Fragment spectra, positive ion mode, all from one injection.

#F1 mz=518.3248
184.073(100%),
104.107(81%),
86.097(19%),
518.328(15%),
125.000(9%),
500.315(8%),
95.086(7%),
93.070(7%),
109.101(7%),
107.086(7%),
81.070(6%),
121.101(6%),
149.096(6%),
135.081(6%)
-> Level 3: LPC 18:3 | C26H48NO7P | [M+H]+. Retention time: 9.9 min.
Peak assignments: 81.070 = C6H9+; 86.097 = C5H12N+; 93.070 = C7H9+; 95.086 = C7H11+; 104.107 = C5H14NO+; 107.086 = C8H11+; 109.101 = C8H13+; 121.101 = C9H13+; 125.000 = C2H6O4P+; 135.081 = C9H11O+; 149.096 = C10H13O+; 184.073 = C5H15NO4P+; 518.328 = C26H49NO7P+ precursor

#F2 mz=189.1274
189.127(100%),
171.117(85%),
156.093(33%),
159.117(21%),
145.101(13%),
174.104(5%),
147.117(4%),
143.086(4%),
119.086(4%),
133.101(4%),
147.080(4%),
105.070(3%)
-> Ion formula C13H17O+; adduct and structure open. Retention time: 9.9 min.
Peak assignments: 119.086 = C9H11+ (C4H6O lost); 133.101 = C10H13+ (C3H4O lost); 143.086 = C11H11+ (C2H6O lost); 145.101 = C11H13+ (C2H4O lost); 147.080 = C10H11O+ (C3H6 lost); 147.117 = C11H15+ (C2H2O lost); 156.093 = C12H12+•; 159.117 = C12H15+ (CH2O lost); 171.117 = C13H15+ (H2O lost); 189.127 = C13H17O+ precursor

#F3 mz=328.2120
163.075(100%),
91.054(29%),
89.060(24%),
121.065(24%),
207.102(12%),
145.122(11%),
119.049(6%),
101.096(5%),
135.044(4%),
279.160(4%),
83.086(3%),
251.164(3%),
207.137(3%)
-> C17H30NO5+; most likely C17H26O5 as [M+NH4]+. No structure assigned. Retention time: 9.9 min.
Peak assignments: 91.054 = C7H7+; 101.096 = C6H13O+; 119.049 = C8H7O+; 121.065 = C8H9O+; 145.122 = C8H17O2+; 163.075 = C10H11O2+

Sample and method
Source given for the study: environmental samples
Mass spectrometer: Q Exactive
Study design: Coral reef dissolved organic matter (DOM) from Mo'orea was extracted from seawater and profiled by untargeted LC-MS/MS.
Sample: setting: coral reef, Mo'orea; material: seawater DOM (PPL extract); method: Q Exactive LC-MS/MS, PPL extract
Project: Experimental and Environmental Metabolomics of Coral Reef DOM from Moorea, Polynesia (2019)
